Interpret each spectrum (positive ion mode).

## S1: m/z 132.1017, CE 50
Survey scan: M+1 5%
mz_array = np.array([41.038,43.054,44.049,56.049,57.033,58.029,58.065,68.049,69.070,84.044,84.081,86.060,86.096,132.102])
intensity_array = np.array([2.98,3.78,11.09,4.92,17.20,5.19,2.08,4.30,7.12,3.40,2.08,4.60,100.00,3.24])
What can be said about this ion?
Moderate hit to Leucine, CC(C)CC(N)C(=O)O; C6H13NO2 as [M+H]+. The formula is firmer than the structure. Ambiguous: Norleucine (CCCCC(N)C(=O)O) fits too. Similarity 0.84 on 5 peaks. RT = 14.1 min.
Peaks: 132.102 C6H14NO2+ (precursor); 86.096 C5H12N+ (loss of CH2O2); 69.070 C5H9+ (loss of CH5NO2); 44.049 C2H6N+ (loss of C4H8O2); 43.054 C3H7+ (loss of C3H7NO2); 41.038 C3H5+ (loss of C3H9NO2)

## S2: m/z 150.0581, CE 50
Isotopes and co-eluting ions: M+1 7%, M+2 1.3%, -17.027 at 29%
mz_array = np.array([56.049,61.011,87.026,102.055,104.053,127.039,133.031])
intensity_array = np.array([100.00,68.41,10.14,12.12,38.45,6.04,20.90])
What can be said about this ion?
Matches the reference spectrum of Methionine. Formula C5H11NO2S, ion [M+H]+, structure CSCCC(N)C(=O)O. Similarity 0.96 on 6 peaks. RT = 14.1 min.
Peaks: 133.031 C5H9O2S+ (loss of NH3); 104.053 C4H10NS+ (loss of CH2O2); 102.055 C4H8NO2+ (loss of CH4S); 87.026 C4H7S+ (loss of CH5NO2); 61.011 C2H5S+ (loss of C3H7NO2); 56.049 C3H6N+ (loss of C2H6O2S)

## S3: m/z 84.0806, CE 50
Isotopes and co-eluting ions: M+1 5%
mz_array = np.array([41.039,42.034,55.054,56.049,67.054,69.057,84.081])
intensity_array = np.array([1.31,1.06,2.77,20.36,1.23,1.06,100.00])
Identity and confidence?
Composition C5H10N+; not identified further. Possibly formed in the source. Estimated probability 1.00. RT = 14.1 min.
Peaks: 84.081 C5H10N+ (precursor); 67.054 C5H7+ (loss of NH3); 56.049 C3H6N+ (loss of C2H4); 55.054 C4H7+ (loss of CH3N); 42.034 C2H4N+ (loss of C3H6); 41.039 C3H5+ (loss of C2H5N)

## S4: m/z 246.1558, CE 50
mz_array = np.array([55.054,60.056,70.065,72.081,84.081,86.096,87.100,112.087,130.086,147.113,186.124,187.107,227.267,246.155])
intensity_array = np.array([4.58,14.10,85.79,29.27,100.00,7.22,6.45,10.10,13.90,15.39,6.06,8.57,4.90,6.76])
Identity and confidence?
Likely formula C9H19N5O3 ([M+H]+, ion C9H20N5O3+). Estimated probability 0.97. RT = 14.1 min.
Ranked candidates for C9H19N5O3 [M+H]+: Arginylalanine, CC(NC(=O)C(N)CCCNC(=N)N)C(=O)O: 11%; none of these: 89%
Peaks: 246.155 C9H20N5O3+ (precursor); 187.107 C8H15N2O3+ (loss of CH5N3); 186.124 C8H16N3O2+ (loss of CH4N2O); 147.113 C6H15N2O2+ (loss of C3H5N3O); 130.086 C6H12NO2+; 112.087 C5H10N3+; 86.096 C5H12N+; 84.081 C5H10N+; 72.081 C4H10N+; 70.065 C4H8N+; 55.054 C4H7+

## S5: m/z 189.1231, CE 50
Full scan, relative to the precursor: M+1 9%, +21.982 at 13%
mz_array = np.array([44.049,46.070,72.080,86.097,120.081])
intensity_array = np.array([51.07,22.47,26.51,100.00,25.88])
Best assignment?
Composition C8H17N2O3+; not identified further. Possibly formed in the source. Estimated probability 1.00. RT = 14.1 min.
Peaks: 86.097 C5H12N+; 72.080 C4H10N+; 44.049 C2H6N+

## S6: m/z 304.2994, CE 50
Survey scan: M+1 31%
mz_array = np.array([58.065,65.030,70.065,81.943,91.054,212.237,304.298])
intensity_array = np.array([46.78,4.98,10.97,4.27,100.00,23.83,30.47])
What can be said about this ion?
Composition C21H38N+; not identified further. Likely class: Benzene and substituted derivatives. Estimated probability 1.00. RT = 14.1 min.
Peaks: 304.298 C21H38N+ (precursor); 212.237 C14H30N+ (loss of C7H8); 91.054 C7H7+; 70.065 C4H8N+; 58.065 C3H8N+

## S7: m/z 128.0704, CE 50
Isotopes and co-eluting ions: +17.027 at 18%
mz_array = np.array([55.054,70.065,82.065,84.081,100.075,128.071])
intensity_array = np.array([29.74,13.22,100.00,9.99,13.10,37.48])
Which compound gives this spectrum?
Composition C6H10NO2+; not identified further. Estimated probability 1.00. RT = 14.1 min.
Ranked candidates: O=C(O)C1=NCCCC1 as [M+H]+: 31%; Isoguvacine, O=C(O)C1=CCNCC1 as [M+H]+: 7%; O=C(O)C1CCC(O)CN1 as [M+H-H2O]+: 4%; 4-Methylene-proline, C=C1CNC(C(=O)O)C1 as [M+H]+: 4%; none of these: 54%
Peaks: 128.071 C6H10NO2+ (precursor); 100.075 C5H10NO+ (loss of CO); 84.081 C5H10N+ (loss of CO2); 82.065 C5H8N+ (loss of CH2O2); 70.065 C4H8N+ (loss of C2H2O2); 55.054 C4H7+ (loss of C2H3NO2)

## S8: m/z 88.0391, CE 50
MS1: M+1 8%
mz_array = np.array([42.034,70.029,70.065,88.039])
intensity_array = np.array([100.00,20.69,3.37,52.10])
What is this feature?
Composition C3H6NO2+; not identified further. Likely class: Carboxylic acids and derivatives. Possibly formed in the source. Estimated probability 1.00. RT = 14.1 min.
Peaks: 88.039 C3H6NO2+ (precursor); 70.029 C3H4NO+ (loss of H2O); 42.034 C2H4N+ (loss of CH2O2)

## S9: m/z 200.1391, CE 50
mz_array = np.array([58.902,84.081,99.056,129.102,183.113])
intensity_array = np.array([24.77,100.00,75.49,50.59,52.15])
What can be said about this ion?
Composition C9H18N3O2+; not identified further. Estimated probability 0.95. RT = 14.1 min.
Peaks: 183.113 C9H15N2O2+ (loss of NH3); 129.102 C6H13N2O+ (loss of C3H5NO); 99.056 C4H7N2O+; 84.081 C5H10N+

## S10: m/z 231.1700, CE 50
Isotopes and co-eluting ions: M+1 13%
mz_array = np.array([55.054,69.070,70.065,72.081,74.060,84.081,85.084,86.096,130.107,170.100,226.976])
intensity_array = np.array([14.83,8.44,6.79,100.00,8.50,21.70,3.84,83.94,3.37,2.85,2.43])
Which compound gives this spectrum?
Level 3: C11H22N2O3 | [M+H]+ | ValylIsoleucine or isomer | CCC(C)C(NC(=O)C(N)C(C)C)C(=O)O. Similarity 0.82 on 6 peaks. RT = 14.1 min.
Peaks: 86.096 C5H12N+; 84.081 C5H10N+; 74.060 C3H8NO+; 72.081 C4H10N+; 70.065 C4H8N+; 55.054 C4H7+

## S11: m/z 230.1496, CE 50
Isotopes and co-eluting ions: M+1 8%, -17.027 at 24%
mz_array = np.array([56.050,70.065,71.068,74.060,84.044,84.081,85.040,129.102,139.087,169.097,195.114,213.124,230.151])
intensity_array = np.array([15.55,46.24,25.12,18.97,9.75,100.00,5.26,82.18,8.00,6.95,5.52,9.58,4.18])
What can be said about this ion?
Composition C10H20N3O3+; not identified further. Likely class: Carboxylic acids and derivatives. Estimated probability 1.00. RT = 14.1 min.
Ranked candidates for C10H21N3O4 [M+H-H2O]+: Thr-Lys, CC(O)C(N)C(=O)NC(CCCCN)C(=O)O: 23%; Lysyl threonine, CC(O)C(NC(=O)C(N)CCCCN)C(=O)O: 3%; none of these: 74%
Peaks: 230.151 C10H20N3O3+ (precursor); 213.124 C10H17N2O3+ (loss of NH3); 169.097 C8H13N2O2+ (loss of C2H7NO); 139.087 C7H11N2O+ (loss of C3H9NO2); 129.102 C6H13N2O+; 85.040 C3H5N2O+; 84.081 C5H10N+; 84.044 C4H6NO+; 74.060 C3H8NO+; 70.065 C4H8N+; 56.050 C3H6N+

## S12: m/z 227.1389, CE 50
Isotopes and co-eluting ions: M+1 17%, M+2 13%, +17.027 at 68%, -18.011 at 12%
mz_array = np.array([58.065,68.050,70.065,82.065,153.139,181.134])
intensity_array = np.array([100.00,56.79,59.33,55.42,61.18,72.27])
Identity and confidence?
Likely formula C11H18N2O3 ([M+H]+, ion C11H19N2O3+). Estimated probability 0.91. RT = 14.1 min.
Peaks: 181.134 C10H17N2O+ (loss of CH2O2); 153.139 C9H17N2+ (loss of C2H2O3); 82.065 C5H8N+; 70.065 C4H8N+; 68.050 C4H6N+; 58.065 C3H8N+

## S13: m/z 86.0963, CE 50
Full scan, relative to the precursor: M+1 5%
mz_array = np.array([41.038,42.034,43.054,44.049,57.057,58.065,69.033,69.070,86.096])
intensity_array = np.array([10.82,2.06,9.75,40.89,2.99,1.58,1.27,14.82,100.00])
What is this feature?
Composition C5H12N+; not identified further. Estimated probability 1.00. RT = 14.1 min.
Peaks: 86.096 C5H12N+ (precursor); 69.070 C5H9+ (loss of NH3); 44.049 C2H6N+ (loss of C3H6); 43.054 C3H7+ (loss of C2H5N); 42.034 C2H4N+ (loss of C3H8); 41.038 C3H5+ (loss of C2H7N)

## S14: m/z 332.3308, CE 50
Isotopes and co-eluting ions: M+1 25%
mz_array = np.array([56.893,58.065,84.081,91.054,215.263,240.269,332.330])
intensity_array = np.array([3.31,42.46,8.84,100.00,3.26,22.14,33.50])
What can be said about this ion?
Composition C23H42N+; not identified further. Likely class: Benzene and substituted derivatives. Estimated probability 1.00. RT = 14.1 min.
Peaks: 332.330 C23H42N+ (precursor); 240.269 C16H34N+ (loss of C7H8); 91.054 C7H7+; 84.081 C5H10N+; 58.065 C3H8N+

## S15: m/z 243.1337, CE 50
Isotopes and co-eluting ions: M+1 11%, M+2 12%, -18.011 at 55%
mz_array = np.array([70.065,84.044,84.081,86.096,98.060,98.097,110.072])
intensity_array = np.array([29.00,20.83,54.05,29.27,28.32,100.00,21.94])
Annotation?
Composition C11H19N2O4+; not identified further. Estimated probability 0.99. RT = 14.1 min.
Peaks: 98.097 C6H12N+; 98.060 C5H8NO+; 86.096 C5H12N+; 84.081 C5H10N+; 84.044 C4H6NO+; 70.065 C4H8N+

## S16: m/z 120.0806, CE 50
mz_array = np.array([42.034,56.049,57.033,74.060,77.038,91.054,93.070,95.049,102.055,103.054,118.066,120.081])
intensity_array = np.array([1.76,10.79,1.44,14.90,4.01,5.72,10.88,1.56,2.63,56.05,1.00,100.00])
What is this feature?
Composition C8H10N+; not identified further. Possibly formed in the source. Estimated probability 1.00. RT = 14.1 min.
Peaks: 120.081 C8H10N+ (precursor); 103.054 C8H7+ (loss of NH3); 93.070 C7H9+ (loss of HCN); 91.054 C7H7+ (loss of CH3N); 77.038 C6H5+ (loss of C2H5N); 56.049 C3H6N+ (loss of C5H4)

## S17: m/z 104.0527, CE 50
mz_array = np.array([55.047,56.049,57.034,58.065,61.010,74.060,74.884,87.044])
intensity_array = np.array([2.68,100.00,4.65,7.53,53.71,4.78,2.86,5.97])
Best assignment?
Composition C4H10NS+; not identified further. Possibly formed in the source. Estimated probability 1.00. RT = 14.1 min.
Peaks: 61.010 C2H5S+ (loss of C2H5N); 58.065 C3H8N+ (loss of CH2S); 56.049 C3H6N+ (loss of CH4S)

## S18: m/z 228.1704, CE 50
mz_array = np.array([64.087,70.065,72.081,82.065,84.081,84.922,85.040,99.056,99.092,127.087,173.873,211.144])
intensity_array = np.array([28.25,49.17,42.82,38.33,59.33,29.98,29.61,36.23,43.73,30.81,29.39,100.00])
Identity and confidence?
Composition C11H22N3O2+; not identified further. Estimated probability 0.97. RT = 14.1 min.
Peaks: 211.144 C11H19N2O2+ (loss of NH3); 127.087 C6H11N2O+; 99.092 C5H11N2+; 99.056 C4H7N2O+; 85.040 C3H5N2O+; 84.081 C5H10N+; 82.065 C5H8N+; 72.081 C4H10N+; 70.065 C4H8N+

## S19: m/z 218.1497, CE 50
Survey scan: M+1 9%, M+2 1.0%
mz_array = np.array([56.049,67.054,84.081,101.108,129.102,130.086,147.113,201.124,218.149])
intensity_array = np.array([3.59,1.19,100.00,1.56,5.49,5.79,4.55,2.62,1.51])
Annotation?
Composition C9H20N3O3+; not identified further. Likely class: Carboxylic acids and derivatives. Estimated probability 1.00. RT = 14.1 min.
Peaks: 218.149 C9H20N3O3+ (precursor); 147.113 C6H15N2O2+ (loss of C3H5NO); 130.086 C6H12NO2+ (loss of C3H8N2O); 129.102 C6H13N2O+ (loss of C3H7NO2); 84.081 C5H10N+

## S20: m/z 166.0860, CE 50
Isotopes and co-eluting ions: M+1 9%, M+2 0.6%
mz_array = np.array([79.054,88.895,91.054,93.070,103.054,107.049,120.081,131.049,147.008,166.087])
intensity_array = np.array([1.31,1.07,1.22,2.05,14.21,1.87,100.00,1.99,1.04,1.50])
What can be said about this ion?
Level 2: Phenylalanine | C9H11NO2 | [M+H]+ | NC(Cc1ccccc1)C(=O)O. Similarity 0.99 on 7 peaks. RT = 14.1 min.
Peaks: 166.087 C9H12NO2+ (precursor); 131.049 C9H7O+ (loss of H2O + NH3); 120.081 C8H10N+ (loss of CH2O2); 107.049 C7H7O+ (loss of C2H5NO); 103.054 C8H7+ (loss of CH5NO2); 93.070 C7H9+ (loss of C2H3NO2); 91.054 C7H7+ (loss of C2H5NO2); 79.054 C6H7+ (loss of C3H5NO2)

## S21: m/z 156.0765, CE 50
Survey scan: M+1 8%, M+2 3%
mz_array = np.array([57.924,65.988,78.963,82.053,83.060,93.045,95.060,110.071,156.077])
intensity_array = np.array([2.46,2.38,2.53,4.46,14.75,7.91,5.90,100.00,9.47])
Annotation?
[M+H]+ of histidine (C6H9N3O2); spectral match. NC(Cc1cnc[nH]1)C(=O)O. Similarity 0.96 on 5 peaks. RT = 14.2 min.
Peaks: 156.077 C6H10N3O2+ (precursor); 110.071 C5H8N3+ histidine immonium; 95.060 C5H7N2+ (loss of CH3NO2); 93.045 C5H5N2+ (loss of CH5NO2); 83.060 C4H7N2+ (piece *Cc1cnc[nH]1)

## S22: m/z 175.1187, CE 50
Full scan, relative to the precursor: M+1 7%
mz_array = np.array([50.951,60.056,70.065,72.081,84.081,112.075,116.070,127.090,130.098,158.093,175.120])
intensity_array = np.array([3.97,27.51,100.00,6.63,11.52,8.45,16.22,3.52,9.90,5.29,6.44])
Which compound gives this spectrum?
Putatively Arginine (C6H14N4O2, [M+H]+): N=C(N)NCCCC(N)C(=O)O. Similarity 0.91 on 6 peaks. RT = 14.2 min.
Peaks: 175.120 C6H15N4O2+ (precursor); 158.093 C6H12N3O2+ (loss of NH3); 130.098 C5H12N3O+ (loss of CH3NO); 116.070 C5H10NO2+ (piece *CCCC(N)C(=O)O); 72.081 C4H10N+; 70.065 C4H8N+

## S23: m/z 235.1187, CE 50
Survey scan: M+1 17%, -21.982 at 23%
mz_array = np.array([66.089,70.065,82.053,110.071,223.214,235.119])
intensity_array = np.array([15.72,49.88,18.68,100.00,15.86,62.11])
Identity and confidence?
Best structure, with high confidence: Cyclo(his-pro), O=C1C(Cc2cnc[nH]2)N=C(O)C2CCCN12 (C11H14N4O2, [M+H]+). Estimated probability 0.96. RT = 14.2 min.
Ranked candidates for C11H14N4O2 [M+H]+: Cyclo(his-pro), O=C1C(Cc2cnc[nH]2)N=C(O)C2CCCN12: 96%; none of these: 4%
Peaks: 235.119 C11H15N4O2+ (precursor); 110.071 C5H8N3+ histidine immonium; 70.065 C4H8N+ pyrrolinium (proline/pyrrolidine immonium)

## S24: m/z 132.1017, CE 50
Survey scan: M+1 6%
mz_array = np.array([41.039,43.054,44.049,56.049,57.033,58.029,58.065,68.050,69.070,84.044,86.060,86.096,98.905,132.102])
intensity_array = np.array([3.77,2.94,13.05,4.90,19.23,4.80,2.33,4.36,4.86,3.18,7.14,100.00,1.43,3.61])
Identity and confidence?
Formula C6H13NO2, ion [M+H]+. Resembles Leucine (CC(C)CC(N)C(=O)O) but not peak for peak; possibly an isomer. The isomer Norleucine (CCCCC(N)C(=O)O) fits about as well. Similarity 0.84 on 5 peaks. RT = 14.2 min.
Peaks: 132.102 C6H14NO2+ (precursor); 86.096 C5H12N+ (loss of CH2O2); 69.070 C5H9+ (loss of CH5NO2); 44.049 C2H6N+ (loss of C4H8O2); 43.054 C3H7+ (loss of C3H7NO2); 41.039 C3H5+ (loss of C3H9NO2)

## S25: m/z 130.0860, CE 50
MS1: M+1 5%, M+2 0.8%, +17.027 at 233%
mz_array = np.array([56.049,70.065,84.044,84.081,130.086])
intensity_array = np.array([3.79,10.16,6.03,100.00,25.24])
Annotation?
Composition C6H12NO2+; not identified further. Possibly formed in the source. Estimated probability 1.00. RT = 14.2 min.
Peaks: 130.086 C6H12NO2+ (precursor); 84.081 C5H10N+ (loss of CH2O2); 84.044 C4H6NO+ (loss of C2H6O); 70.065 C4H8N+ (loss of C2H4O2)

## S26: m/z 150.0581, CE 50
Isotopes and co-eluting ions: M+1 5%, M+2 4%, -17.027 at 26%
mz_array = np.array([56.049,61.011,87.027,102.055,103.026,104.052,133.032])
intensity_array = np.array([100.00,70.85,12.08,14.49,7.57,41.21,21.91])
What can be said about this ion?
C5H11NO2S, seen as [M+H]+. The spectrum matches Methionine, CSCCC(N)C(=O)O (MSI level 2). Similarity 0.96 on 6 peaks. RT = 14.2 min.
Peaks: 133.032 C5H9O2S+ (loss of NH3); 104.052 C4H10NS+ (loss of CH2O2); 102.055 C4H8NO2+ (loss of CH4S); 87.027 C4H7S+ (loss of CH5NO2); 61.011 C2H5S+ (loss of C3H7NO2); 56.049 C3H6N+ (loss of C2H6O2S)

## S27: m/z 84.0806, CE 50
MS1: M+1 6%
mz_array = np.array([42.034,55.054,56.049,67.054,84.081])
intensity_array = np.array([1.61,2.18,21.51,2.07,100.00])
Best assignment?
Composition C5H10N+; not identified further. Possibly formed in the source. Estimated probability 1.00. RT = 14.2 min.
Peaks: 84.081 C5H10N+ (precursor); 67.054 C5H7+ (loss of NH3); 56.049 C3H6N+ (loss of C2H4); 55.054 C4H7+ (loss of CH3N); 42.034 C2H4N+ (loss of C3H6)

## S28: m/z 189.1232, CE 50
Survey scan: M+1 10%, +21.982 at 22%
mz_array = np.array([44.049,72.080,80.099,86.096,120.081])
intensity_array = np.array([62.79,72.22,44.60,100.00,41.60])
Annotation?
Composition C8H17N2O3+; not identified further. Possibly formed in the source. Estimated probability 0.99. RT = 14.2 min.
Peaks: 86.096 C5H12N+; 72.080 C4H10N+; 44.049 C2H6N+

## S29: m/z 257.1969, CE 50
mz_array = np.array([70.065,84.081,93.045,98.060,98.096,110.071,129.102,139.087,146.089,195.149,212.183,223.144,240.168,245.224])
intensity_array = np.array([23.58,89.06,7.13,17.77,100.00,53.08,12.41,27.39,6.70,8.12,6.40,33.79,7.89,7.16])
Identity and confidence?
Composition C12H25N4O2+; not identified further. Estimated probability 0.93. RT = 14.2 min.
Peaks: 195.149 C11H19N2O+ (loss of CH6N2O); 139.087 C7H11N2O+; 129.102 C6H13N2O+; 110.071 C5H8N3+; 98.096 C6H12N+; 98.060 C5H8NO+; 93.045 C5H5N2+; 84.081 C5H10N+; 70.065 C4H8N+

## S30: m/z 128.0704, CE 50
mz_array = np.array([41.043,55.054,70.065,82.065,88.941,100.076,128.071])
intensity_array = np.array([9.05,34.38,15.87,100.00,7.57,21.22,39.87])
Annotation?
Composition C6H10NO2+; not identified further. Estimated probability 1.00. RT = 14.2 min.
Peaks: 128.071 C6H10NO2+ (precursor); 100.076 C5H10NO+ (loss of CO); 82.065 C5H8N+ (loss of CH2O2); 70.065 C4H8N+ (loss of C2H2O2); 55.054 C4H7+ (loss of C2H3NO2)

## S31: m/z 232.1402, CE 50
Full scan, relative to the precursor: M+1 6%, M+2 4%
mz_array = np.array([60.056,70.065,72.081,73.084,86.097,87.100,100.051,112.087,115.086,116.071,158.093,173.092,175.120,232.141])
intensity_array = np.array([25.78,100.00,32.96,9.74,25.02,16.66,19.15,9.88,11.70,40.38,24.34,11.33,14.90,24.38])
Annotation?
Likely formula C8H17N5O3 ([M+H]+, ion C8H18N5O3+). Estimated probability 0.99. RT = 14.2 min.
Ranked candidates for C8H17N5O3 [M+H]+: Gly-Arg, N=C(N)NCCCC(NC(=O)CN)C(=O)O: 33%; Arginylglycine, N=C(N)NCCCC(N)C(=O)NCC(=O)O: 5%; none of these: 62%
Peaks: 232.141 C8H18N5O3+ (precursor); 173.092 C7H13N2O3+ (loss of CH5N3); 158.093 C6H12N3O2+ (loss of C2H6N2O); 116.071 C5H10NO2+; 115.086 C5H11N2O+; 112.087 C5H10N3+; 100.051 C3H6N3O+; 86.097 C5H12N+; 72.081 C4H10N+; 70.065 C4H8N+

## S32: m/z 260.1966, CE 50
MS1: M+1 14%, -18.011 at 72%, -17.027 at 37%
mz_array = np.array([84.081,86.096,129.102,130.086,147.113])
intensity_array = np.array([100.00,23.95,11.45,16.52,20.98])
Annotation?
Neutral formula C12H25N3O3 ([M+H]+); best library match H-Lys-Leu-OH, SMILES C(CC(C)C)(NC(=O)C(N)CCCCN)C(=O)O. Alternative with the same formula: isoleucyl-lysine (CCC(C)C(N)C(=O)NC(CCCCN)C(=O)O). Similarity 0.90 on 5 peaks. RT = 14.2 min.
Peaks: 147.113 C6H15N2O2+; 130.086 C6H12NO2+; 129.102 C6H13N2O+; 86.096 C5H12N+; 84.081 C5H10N+

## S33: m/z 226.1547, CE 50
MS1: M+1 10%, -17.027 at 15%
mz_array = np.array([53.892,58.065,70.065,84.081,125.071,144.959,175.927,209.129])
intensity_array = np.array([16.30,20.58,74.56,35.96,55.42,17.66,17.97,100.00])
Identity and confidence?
Likely formula C11H19N3O2 ([M+H]+, ion C11H20N3O2+). Estimated probability 0.79. RT = 14.2 min.
Ranked candidates for C11H19N3O2 [M+H]+: NCCCCC1NC(=O)C2CCCN2C1=O: 30%; none of these: 70%
Peaks: 209.129 C11H17N2O2+ (loss of NH3); 125.071 C6H9N2O+; 84.081 C5H10N+; 70.065 C4H8N+; 58.065 C3H8N+

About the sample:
Organism: Escherichia coli
MS platform: Thermo Orbitrap Exploris 240
Run details: strain: clinical isolate; material: culture supernatant; time: 4 h; dose: 4x MIC
Dataset: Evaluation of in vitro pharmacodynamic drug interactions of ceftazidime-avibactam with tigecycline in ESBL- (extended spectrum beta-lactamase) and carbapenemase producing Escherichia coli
